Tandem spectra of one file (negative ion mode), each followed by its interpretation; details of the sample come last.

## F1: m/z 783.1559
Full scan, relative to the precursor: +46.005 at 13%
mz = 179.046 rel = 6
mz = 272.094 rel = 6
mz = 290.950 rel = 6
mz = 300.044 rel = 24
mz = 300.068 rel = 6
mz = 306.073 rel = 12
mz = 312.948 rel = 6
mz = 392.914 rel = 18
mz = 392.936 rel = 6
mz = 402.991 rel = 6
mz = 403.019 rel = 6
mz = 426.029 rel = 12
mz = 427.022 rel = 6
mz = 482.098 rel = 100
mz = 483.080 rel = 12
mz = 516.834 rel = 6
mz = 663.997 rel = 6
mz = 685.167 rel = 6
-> Unknown. RT = 7.9 min

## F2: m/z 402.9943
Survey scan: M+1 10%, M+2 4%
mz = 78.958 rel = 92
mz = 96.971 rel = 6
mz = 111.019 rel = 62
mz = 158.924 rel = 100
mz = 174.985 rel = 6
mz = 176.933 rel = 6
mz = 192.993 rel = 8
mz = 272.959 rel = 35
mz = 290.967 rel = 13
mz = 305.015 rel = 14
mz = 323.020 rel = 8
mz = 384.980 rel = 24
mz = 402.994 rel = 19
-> [M-H]- of Uridine 5'-diphosphate (C9H14N2O12P2); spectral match. O=c1ccn(C2OC(COP(=O)(O)OP(=O)(O)O)C(O)C2O)c(=O)[nH]1. Compound class: Nucleosides, nucleotides, and analogues / Pyrimidine nucleotides. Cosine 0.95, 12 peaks. RT = 7.9 min.
Peaks: m/z 402.994 C9H13N2O12P2- (precursor); m/z 192.993 C4H7N2O3P2-; m/z 111.019 C4H3N2O2-; m/z 96.971 H2O4P- dihydrogen phosphate; m/z 78.958 O3P- metaphosphate

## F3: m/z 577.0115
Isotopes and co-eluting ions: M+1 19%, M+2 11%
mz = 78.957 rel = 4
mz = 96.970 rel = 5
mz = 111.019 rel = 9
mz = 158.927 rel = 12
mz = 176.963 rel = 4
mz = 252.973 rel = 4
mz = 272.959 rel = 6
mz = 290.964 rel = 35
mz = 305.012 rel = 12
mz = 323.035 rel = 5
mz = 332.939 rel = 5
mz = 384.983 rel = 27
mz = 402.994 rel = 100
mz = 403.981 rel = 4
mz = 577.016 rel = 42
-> Likely formula C15H20N2O18P2 ([M-H]-, ion C15H19N2O18P2-). Likely class: Pyrimidine nucleotides. RT = 7.9 min.
Peaks: m/z 577.016 C15H19N2O18P2- (precursor); m/z 111.019 C4H3N2O2-; m/z 96.970 H2O4P-
Chance of each structure for C15H20N2O18P2 [M-H]-: O=C(O)C1OC(OP(=O)(O)OP(=O)(O)OCC2OC(n3ccc(=O)[nH]c3=O)C(O)C2O)C(O)C(O)C1=O (in silico) (0.15); other (0.85)

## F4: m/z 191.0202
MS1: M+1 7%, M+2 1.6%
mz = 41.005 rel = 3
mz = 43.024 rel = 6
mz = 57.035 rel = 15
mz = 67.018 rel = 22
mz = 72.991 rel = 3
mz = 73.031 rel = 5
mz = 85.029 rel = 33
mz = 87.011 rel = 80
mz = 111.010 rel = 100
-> Neutral formula C6H8O7 ([M-H]-); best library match Citric acid, SMILES O=C(O)CC(O)(CC(=O)O)C(=O)O. (Organic acids and derivatives / Carboxylic acids and derivatives). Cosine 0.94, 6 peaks. RT = 7.9 min.
Peaks: m/z 111.010 C5H3O3-; m/z 85.029 C4H5O2-; m/z 67.018 C4H3O-; m/z 57.035 C3H5O-; m/z 41.005 C2HO-

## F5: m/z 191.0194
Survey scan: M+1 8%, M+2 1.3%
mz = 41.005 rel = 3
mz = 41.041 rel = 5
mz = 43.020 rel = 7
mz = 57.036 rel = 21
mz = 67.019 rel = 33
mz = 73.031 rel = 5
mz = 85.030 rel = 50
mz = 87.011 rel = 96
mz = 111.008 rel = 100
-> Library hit: Citric acid; C6H8O7; [M-H]-; C(O)(CC(=O)O)(CC(=O)O)C(=O)O. Belongs to Carboxylic acids and derivatives. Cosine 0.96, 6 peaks. RT = 7.9 min.
Peaks: m/z 111.008 C5H3O3-; m/z 85.030 C4H5O2-; m/z 67.019 C4H3O-; m/z 41.005 C2HO-

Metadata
Organism or sample type: Homo sapiens
Acquired on: ABI Sciex 6600 TripleTOF
Run details: genotype: wild type; material: Cultured cells; strain: PLC/PRF/5 (PLC) hepatocellular carcinoma cell line; chromatography: HILIC; ACQUITY UPLC BEH Amide (100 x 2.1mm,1.7um)
Title: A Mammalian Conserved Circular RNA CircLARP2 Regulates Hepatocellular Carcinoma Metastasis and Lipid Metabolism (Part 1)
